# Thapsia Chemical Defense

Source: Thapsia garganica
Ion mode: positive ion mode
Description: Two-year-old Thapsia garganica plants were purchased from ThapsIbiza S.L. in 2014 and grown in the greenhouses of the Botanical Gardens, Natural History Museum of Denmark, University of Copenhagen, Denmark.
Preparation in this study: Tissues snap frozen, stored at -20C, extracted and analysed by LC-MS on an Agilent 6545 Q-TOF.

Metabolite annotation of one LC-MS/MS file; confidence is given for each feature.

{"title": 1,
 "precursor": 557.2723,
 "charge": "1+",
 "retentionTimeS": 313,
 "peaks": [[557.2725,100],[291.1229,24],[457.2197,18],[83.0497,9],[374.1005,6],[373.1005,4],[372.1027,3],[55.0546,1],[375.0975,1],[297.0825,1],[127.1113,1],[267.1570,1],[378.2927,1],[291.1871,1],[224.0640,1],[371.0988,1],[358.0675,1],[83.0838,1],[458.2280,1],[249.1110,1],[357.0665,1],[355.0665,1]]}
Likely formula C29H42O9 ([M+Na]+, ion C29H42NaO9+). Confidence 0.91.
Annotated peaks: m/z 557.2725 C29H42NaO9+ precursor; m/z 291.1229 C16H19O5+; m/z 83.0497 C5H7O+; m/z 55.0546 C4H7+

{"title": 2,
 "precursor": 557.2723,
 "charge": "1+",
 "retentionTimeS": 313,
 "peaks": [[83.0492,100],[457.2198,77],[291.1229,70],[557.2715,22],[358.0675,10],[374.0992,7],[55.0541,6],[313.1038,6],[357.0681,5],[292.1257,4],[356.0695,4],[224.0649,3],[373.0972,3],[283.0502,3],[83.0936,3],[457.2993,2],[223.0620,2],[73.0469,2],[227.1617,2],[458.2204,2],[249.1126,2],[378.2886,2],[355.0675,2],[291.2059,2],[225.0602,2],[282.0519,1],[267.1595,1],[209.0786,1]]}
Likely formula C29H42O9 ([M+Na]+, ion C29H42NaO9+). Confidence 0.92.
Annotated peaks: m/z 557.2715 C29H42NaO9+ precursor; m/z 313.1038 C16H18NaO5+; m/z 291.1229 C16H19O5+; m/z 83.0492 C5H7O+; m/z 55.0541 C4H7+

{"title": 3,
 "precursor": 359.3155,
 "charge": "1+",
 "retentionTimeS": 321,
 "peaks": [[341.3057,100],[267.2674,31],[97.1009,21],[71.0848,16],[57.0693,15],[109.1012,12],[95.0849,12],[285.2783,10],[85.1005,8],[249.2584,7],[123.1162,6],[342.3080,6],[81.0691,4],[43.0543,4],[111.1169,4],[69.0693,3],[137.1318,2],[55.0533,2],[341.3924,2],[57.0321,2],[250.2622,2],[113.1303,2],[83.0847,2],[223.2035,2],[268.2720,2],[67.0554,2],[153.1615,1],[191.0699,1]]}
Tentative: MG 18:0 (C21H42O4, [M+H]+). Belongs to monoacylglycerol.
Annotated peaks: m/z 341.3057 C21H41O3+ loss of H2O; m/z 285.2783 C18H37O2+ loss of C3H6O2; m/z 267.2674 C18H35O+ loss of C3H8O3; m/z 249.2584 C18H33+; m/z 137.1318 C10H17+; m/z 123.1162 C9H15+; m/z 111.1169 C8H15+; m/z 109.1012 C8H13+; m/z 97.1009 C7H13+; m/z 95.0849 C7H11+; m/z 85.1005 C6H13+; m/z 83.0847 C6H11+; m/z 81.0691 C6H9+; m/z 71.0848 C5H11+; m/z 69.0693 C5H9+; m/z 57.0693 C4H9+; m/z 55.0533 C4H7+

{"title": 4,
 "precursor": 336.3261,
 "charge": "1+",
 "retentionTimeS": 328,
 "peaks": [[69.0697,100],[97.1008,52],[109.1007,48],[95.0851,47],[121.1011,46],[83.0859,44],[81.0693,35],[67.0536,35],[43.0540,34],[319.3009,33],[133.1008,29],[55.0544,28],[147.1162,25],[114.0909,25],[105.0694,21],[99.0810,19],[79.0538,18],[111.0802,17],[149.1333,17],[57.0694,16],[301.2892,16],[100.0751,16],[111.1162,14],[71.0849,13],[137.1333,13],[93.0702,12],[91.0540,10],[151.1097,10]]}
Ion formula C22H42NO+; adduct and structure open. Confidence 0.97.
Annotated peaks: m/z 301.2892 C22H37+ loss of H2O + NH3; m/z 147.1162 C11H15+; m/z 133.1008 C10H13+; m/z 121.1011 C9H13+; m/z 114.0909 C6H12NO+; m/z 111.1162 C8H15+; m/z 111.0802 C7H11O+; m/z 109.1007 C8H13+; m/z 105.0694 C8H9+; m/z 100.0751 C5H10NO+; m/z 99.0810 C6H11O+; m/z 97.1008 C7H13+; m/z 95.0851 C7H11+; m/z 93.0702 C7H9+; m/z 91.0540 C7H7+; m/z 83.0859 C6H11+; m/z 81.0693 C6H9+; m/z 79.0538 C6H7+; m/z 71.0849 C5H11+; m/z 69.0697 C5H9+; m/z 67.0536 C5H7+; m/z 57.0694 C4H9+; m/z 55.0544 C4H7+; m/z 43.0540 C3H7+

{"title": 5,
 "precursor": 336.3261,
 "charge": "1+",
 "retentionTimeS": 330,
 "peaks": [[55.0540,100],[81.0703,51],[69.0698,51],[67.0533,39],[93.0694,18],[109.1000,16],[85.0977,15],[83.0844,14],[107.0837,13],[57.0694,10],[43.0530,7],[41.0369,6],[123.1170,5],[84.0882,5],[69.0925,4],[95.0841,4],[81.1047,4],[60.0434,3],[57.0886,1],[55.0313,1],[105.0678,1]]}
Ion formula C22H42NO+; adduct and structure open. Confidence 0.99.
Annotated peaks: m/z 123.1170 C9H15+; m/z 109.1000 C8H13+; m/z 93.0694 C7H9+; m/z 83.0844 C6H11+; m/z 81.0703 C6H9+; m/z 69.0698 C5H9+; m/z 67.0533 C5H7+; m/z 57.0694 C4H9+; m/z 55.0540 C4H7+

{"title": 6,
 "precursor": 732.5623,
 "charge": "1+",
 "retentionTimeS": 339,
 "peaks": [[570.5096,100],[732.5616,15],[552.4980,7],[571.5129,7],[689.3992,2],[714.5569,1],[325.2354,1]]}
Lipid HexCer 34:1;O4 (C40H77NO10, [M+H]+); chains and positions are not fixed. Confidence 1.00.
Annotated peaks: m/z 732.5616 C40H78NO10+ precursor; m/z 570.5096 C34H68NO5+; m/z 552.4980 C34H66NO4+

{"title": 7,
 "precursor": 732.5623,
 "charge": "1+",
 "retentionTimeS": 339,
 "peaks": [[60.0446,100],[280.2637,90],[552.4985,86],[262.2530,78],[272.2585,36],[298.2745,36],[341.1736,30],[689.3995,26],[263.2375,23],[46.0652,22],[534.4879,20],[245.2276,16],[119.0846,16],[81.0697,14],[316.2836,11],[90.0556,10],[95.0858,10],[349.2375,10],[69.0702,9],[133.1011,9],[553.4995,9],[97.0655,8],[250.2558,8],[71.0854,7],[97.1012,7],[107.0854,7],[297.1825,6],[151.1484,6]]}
Likely formula C40H77NO10 ([M+H]+, ion C40H78NO10+). Class: Sphingolipids. Confidence 0.95.
Annotated peaks: m/z 552.4985 C34H66NO4+; m/z 534.4879 C34H64NO3+; m/z 349.2375 C21H33O4+; m/z 341.1736 C21H25O4+; m/z 316.2836 C18H38NO3+; m/z 298.2745 C18H36NO2+; m/z 297.1825 C20H25O2+; m/z 280.2637 C18H34NO+; m/z 272.2585 C16H34NO2+; m/z 263.2375 C18H31O+; m/z 262.2530 C18H32N+; m/z 151.1484 C11H19+; m/z 133.1011 C10H13+; m/z 119.0846 C9H11+; m/z 107.0854 C8H11+; m/z 97.1012 C7H13+; m/z 97.0655 C6H9O+; m/z 95.0858 C7H11+; m/z 90.0556 C3H8NO2+; m/z 81.0697 C6H9+; m/z 71.0854 C5H11+; m/z 69.0702 C5H9+; m/z 60.0446 C2H6NO+; m/z 46.0652 C2H8N+

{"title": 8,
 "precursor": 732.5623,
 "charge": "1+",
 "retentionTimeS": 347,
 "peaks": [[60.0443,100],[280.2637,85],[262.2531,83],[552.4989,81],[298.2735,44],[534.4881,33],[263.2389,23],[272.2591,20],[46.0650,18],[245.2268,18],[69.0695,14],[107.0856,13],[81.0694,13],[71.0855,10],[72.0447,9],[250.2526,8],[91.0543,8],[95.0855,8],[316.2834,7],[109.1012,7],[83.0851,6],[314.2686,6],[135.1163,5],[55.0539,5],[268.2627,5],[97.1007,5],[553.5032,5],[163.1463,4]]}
Likely formula C40H77NO10 ([M+H]+, ion C40H78NO10+). Class: Sphingolipids. Confidence 0.97.
Annotated peaks: m/z 552.4989 C34H66NO4+; m/z 534.4881 C34H64NO3+; m/z 316.2834 C18H38NO3+; m/z 314.2686 C18H36NO3+; m/z 298.2735 C18H36NO2+; m/z 280.2637 C18H34NO+; m/z 272.2591 C16H34NO2+; m/z 268.2627 C17H34NO+; m/z 262.2531 C18H32N+; m/z 250.2526 C17H32N+; m/z 245.2268 C18H29+; m/z 135.1163 C10H15+; m/z 109.1012 C8H13+; m/z 107.0856 C8H11+; m/z 97.1007 C7H13+; m/z 95.0855 C7H11+; m/z 91.0543 C7H7+; m/z 83.0851 C6H11+; m/z 81.0694 C6H9+; m/z 72.0447 C3H6NO+; m/z 71.0855 C5H11+; m/z 69.0695 C5H9+; m/z 60.0443 C2H6NO+; m/z 55.0539 C4H7+; m/z 46.0650 C2H8N+

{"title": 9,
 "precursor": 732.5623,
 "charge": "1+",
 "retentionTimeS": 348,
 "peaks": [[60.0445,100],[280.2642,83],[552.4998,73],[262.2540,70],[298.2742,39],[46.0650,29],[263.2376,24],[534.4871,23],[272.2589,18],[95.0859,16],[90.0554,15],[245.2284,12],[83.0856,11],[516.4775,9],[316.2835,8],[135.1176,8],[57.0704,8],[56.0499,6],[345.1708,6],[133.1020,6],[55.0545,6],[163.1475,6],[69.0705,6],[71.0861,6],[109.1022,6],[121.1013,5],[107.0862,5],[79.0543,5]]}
Likely formula C40H77NO10 ([M+H]+, ion C40H78NO10+). Class: Sphingolipids. Confidence 0.95.
Annotated peaks: m/z 552.4998 C34H66NO4+; m/z 534.4871 C34H64NO3+; m/z 316.2835 C18H38NO3+; m/z 298.2742 C18H36NO2+; m/z 280.2642 C18H34NO+; m/z 272.2589 C16H34NO2+; m/z 263.2376 C18H31O+; m/z 163.1475 C12H19+; m/z 121.1013 C9H13+; m/z 107.0862 C8H11+; m/z 95.0859 C7H11+; m/z 90.0554 C3H8NO2+; m/z 83.0856 C6H11+; m/z 79.0543 C6H7+; m/z 71.0861 C5H11+; m/z 69.0705 C5H9+; m/z 60.0445 C2H6NO+; m/z 57.0704 C4H9+; m/z 56.0499 C3H6N+; m/z 55.0545 C4H7+; m/z 46.0650 C2H8N+

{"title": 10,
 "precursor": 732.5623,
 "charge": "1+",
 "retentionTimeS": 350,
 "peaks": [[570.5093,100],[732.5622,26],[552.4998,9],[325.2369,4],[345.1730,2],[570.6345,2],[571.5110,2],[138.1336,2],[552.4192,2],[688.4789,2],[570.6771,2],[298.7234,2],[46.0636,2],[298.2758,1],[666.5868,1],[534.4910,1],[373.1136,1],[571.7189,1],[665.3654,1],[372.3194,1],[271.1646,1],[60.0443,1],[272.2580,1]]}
Lipid HexCer 34:1;O4 (C40H77NO10, [M+H]+); chains and positions are not fixed. Confidence 0.97.
Annotated peaks: m/z 732.5622 C40H78NO10+ precursor; m/z 570.5093 C34H68NO5+; m/z 552.4998 C34H66NO4+

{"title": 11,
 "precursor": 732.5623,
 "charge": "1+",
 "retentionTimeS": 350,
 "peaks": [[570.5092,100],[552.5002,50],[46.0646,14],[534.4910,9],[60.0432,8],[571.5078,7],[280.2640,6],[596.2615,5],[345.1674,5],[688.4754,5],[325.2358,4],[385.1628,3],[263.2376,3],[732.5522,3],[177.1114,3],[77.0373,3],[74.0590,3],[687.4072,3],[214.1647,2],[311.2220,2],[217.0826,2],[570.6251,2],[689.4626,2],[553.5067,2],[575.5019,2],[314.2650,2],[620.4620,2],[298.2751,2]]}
Lipid HexCer 34:1;O4 (C40H77NO10, [M+H]+); chains and positions are not fixed. Confidence 0.94.
Annotated peaks: m/z 732.5522 C40H78NO10+ precursor; m/z 571.5078 C38H67O3+; m/z 570.5092 C34H68NO5+; m/z 552.5002 C34H66NO4+; m/z 345.1674 C20H25O5+; m/z 280.2640 C18H34NO+; m/z 46.0646 C2H8N+

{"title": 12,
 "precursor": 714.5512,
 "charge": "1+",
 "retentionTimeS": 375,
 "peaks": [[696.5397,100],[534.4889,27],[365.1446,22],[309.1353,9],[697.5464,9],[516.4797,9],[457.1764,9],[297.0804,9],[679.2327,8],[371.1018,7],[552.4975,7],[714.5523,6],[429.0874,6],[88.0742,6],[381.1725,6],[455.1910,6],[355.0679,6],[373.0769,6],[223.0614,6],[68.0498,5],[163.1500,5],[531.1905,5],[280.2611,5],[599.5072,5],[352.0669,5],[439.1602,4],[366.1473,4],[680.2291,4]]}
Likely formula C40H75NO9 ([M+H]+, ion C40H76NO9+). Class: Sphingolipids. Confidence 0.93.
Annotated peaks: m/z 714.5523 C40H76NO9+ precursor; m/z 696.5397 C40H74NO8+ loss of H2O; m/z 552.4975 C34H66NO4+; m/z 534.4889 C34H64NO3+; m/z 68.0498 C4H6N+

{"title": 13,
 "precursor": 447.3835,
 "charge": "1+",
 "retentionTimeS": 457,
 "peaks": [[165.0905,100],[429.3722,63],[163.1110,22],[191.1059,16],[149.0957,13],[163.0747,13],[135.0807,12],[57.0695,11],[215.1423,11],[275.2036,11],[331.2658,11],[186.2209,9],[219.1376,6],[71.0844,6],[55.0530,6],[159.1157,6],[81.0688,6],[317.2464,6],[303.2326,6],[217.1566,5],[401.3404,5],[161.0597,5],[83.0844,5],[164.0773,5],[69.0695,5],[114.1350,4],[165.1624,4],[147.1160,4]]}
Ion formula C29H51O3+; adduct and structure open. Class: Prenol lipids. Confidence 1.00.
Annotated peaks: m/z 429.3722 C29H49O2+ loss of H2O; m/z 401.3404 C27H45O2+ loss of C2H6O; m/z 317.2464 C21H33O2+; m/z 303.2326 C20H31O2+; m/z 219.1376 C14H19O2+; m/z 215.1423 C15H19O+; m/z 191.1059 C12H15O2+; m/z 165.1624 C12H21+; m/z 165.0905 C10H13O2+; m/z 163.1110 C11H15O+; m/z 163.0747 C10H11O2+; m/z 161.0597 C10H9O2+; m/z 159.1157 C12H15+; m/z 149.0957 C10H13O+; m/z 147.1160 C11H15+; m/z 135.0807 C9H11O+; m/z 83.0844 C6H11+; m/z 81.0688 C6H9+; m/z 71.0844 C5H11+; m/z 69.0695 C5H9+; m/z 57.0695 C4H9+

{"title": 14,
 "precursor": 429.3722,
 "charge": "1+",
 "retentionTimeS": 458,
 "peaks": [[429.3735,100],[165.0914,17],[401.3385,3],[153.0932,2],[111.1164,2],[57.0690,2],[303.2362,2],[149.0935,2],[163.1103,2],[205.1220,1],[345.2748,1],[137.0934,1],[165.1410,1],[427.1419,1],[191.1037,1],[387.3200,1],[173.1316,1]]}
Ion formula C29H49O2+; adduct and structure open. Confidence 0.97.
Annotated peaks: m/z 429.3735 C29H49O2+ precursor; m/z 401.3385 C27H45O2+ loss of C2H4; m/z 205.1220 C13H17O2+; m/z 165.0914 C10H13O2+; m/z 111.1164 C8H15+; m/z 57.0690 C4H9+

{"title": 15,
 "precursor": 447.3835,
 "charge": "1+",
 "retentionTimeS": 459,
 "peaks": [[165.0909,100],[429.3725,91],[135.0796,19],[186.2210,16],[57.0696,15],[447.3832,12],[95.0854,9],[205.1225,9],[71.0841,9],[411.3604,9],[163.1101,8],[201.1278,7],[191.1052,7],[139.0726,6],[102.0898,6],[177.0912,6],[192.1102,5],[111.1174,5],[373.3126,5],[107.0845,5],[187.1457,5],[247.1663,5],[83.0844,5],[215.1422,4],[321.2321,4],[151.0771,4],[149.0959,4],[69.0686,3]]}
Ion formula C29H51O3+; adduct and structure open. Class: Prenol lipids. Confidence 1.00.
Annotated peaks: m/z 447.3832 C29H51O3+ precursor; m/z 429.3725 C29H49O2+ loss of H2O; m/z 411.3604 C29H47O+ loss of 2 H2O; m/z 215.1422 C15H19O+; m/z 205.1225 C13H17O2+; m/z 201.1278 C14H17O+; m/z 191.1052 C12H15O2+; m/z 177.0912 C11H13O2+; m/z 165.0909 C10H13O2+; m/z 135.0796 C9H11O+; m/z 111.1174 C8H15+; m/z 107.0845 C8H11+; m/z 95.0854 C7H11+; m/z 83.0844 C6H11+; m/z 57.0696 C4H9+

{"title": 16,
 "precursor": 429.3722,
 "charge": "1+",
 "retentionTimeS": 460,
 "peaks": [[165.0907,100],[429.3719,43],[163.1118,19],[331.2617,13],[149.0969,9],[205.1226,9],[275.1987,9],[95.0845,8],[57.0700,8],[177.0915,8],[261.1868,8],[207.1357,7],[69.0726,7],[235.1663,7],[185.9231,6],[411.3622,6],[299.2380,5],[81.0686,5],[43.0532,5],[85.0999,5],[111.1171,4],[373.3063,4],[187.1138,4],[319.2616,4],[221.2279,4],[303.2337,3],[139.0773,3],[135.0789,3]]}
Ion formula C29H49O2+; adduct and structure open. Confidence 0.99.
Annotated peaks: m/z 429.3719 C29H49O2+ precursor; m/z 411.3622 C29H47O+ loss of H2O; m/z 331.2617 C22H35O2+ loss of C7H14; m/z 319.2616 C21H35O2+; m/z 275.1987 C18H27O2+; m/z 205.1226 C13H17O2+; m/z 177.0915 C11H13O2+; m/z 165.0907 C10H13O2+; m/z 163.1118 C11H15O+; m/z 111.1171 C8H15+; m/z 95.0845 C7H11+; m/z 57.0700 C4H9+; m/z 43.0532 C3H7+

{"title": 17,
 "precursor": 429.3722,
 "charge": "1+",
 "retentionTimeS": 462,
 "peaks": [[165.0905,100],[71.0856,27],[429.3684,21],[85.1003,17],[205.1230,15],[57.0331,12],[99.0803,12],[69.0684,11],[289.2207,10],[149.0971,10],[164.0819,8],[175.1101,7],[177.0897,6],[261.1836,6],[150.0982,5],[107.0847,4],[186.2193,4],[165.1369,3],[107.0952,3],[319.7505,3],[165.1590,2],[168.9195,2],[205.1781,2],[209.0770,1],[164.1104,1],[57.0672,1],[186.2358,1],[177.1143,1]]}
Ion formula C29H49O2+; adduct and structure open. Confidence 0.99.
Annotated peaks: m/z 429.3684 C29H49O2+ precursor; m/z 261.1836 C17H25O2+; m/z 177.0897 C11H13O2+; m/z 165.0905 C10H13O2+; m/z 107.0847 C8H11+; m/z 99.0803 C6H11O+; m/z 85.1003 C6H13+; m/z 71.0856 C5H11+; m/z 57.0331 C3H5O+

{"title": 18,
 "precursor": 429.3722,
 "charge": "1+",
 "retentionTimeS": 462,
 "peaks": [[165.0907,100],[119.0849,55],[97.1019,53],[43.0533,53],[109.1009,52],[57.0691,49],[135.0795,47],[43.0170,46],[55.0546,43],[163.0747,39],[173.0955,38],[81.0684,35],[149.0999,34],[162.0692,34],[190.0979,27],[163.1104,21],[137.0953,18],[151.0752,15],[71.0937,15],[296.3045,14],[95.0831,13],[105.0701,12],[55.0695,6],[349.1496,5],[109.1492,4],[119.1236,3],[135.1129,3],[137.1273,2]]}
Ion formula C29H49O2+; adduct and structure open. Confidence 0.98.
Annotated peaks: m/z 190.0979 C12H14O2+•; m/z 173.0955 C12H13O+; m/z 165.0907 C10H13O2+; m/z 163.1104 C11H15O+; m/z 163.0747 C10H11O2+; m/z 151.0752 C9H11O2+; m/z 137.0953 C9H13O+; m/z 135.0795 C9H11O+; m/z 119.0849 C9H11+; m/z 109.1009 C8H13+; m/z 105.0701 C8H9+; m/z 97.1019 C7H13+; m/z 57.0691 C4H9+; m/z 55.0546 C4H7+; m/z 43.0533 C3H7+; m/z 43.0170 C2H3O+

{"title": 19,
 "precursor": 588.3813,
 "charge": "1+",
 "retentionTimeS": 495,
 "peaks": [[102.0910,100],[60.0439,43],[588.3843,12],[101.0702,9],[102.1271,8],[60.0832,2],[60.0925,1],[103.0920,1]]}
Formula C34H46FN7O ([M+H]+), rings plus double bonds: 15. No structure assigned.
Annotated peaks: m/z 588.3843 C34H47FN7O+ precursor; m/z 102.1271 C6H16N+; m/z 102.0910 C5H12NO+; m/z 101.0702 C4H9N2O+; m/z 60.0439 C2H6NO+

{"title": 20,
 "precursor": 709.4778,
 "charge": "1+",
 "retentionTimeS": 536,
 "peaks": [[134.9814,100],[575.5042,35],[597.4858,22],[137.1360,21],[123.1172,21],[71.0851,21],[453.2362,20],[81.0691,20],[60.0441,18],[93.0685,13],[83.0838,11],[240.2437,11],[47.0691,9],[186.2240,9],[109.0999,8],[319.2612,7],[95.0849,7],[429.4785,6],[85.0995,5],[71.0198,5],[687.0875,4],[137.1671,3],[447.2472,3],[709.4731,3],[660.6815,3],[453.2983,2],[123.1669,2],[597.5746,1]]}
Likely formula C38H71O8P ([M+Na]+, ion C38H71NaO8P+). Class: Glycerophospholipids. Confidence 0.92.
Structure candidates for C38H71O8P [M+Na]+, most likely first: CCCCCC=CCC=CCCCCCCCC(=O)OC(COC(=O)CCCCCCCCCCCCCCC)COP(=O)(O)OC (0.30); CCCCCC=CCC=CCCCCCCCC(=O)OCC(COP(=O)(O)OC)OC(=O)CCCCCCCCCCCCCCC (in silico) (0.05); CCCCCCC=CCC=CCCCCCCCC(=O)OC(COC(=O)CCCCCCCCCCCCCC)COP(=O)(O)OC (0.04); CCCCCC=CCC=CCCCCCCCCCC(=O)OC(COC(=O)CCCCCCCCCCCCC)COP(=O)(O)OC (0.03); something else (0.58)
Annotated peaks: m/z 709.4731 C38H71NaO8P+ precursor; m/z 575.5042 C37H67O4+; m/z 453.2362 C22H39NaO6P+; m/z 134.9814 CH5NaO4P+; m/z 123.1172 C9H15+; m/z 109.0999 C8H13+; m/z 95.0849 C7H11+; m/z 81.0691 C6H9+; m/z 71.0851 C5H11+

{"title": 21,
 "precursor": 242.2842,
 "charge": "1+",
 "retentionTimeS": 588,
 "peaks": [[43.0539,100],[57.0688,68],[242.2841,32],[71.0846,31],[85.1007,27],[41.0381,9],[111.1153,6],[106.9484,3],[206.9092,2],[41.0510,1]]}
Ion formula C16H36N+; adduct and structure open. Class: Organonitrogen compounds. Confidence 1.00.
Annotated peaks: m/z 242.2841 C16H36N+ precursor; m/z 85.1007 C6H13+; m/z 71.0846 C5H11+; m/z 57.0688 C4H9+; m/z 43.0539 C3H7+; m/z 41.0381 C3H5+

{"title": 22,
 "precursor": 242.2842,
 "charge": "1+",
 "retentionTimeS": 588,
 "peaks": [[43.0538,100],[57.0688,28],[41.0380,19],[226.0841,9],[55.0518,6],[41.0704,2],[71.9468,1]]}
Ion formula C16H36N+; adduct and structure open. Class: Organonitrogen compounds. Confidence 1.00.
Annotated peaks: m/z 57.0688 C4H9+; m/z 43.0538 C3H7+; m/z 41.0380 C3H5+
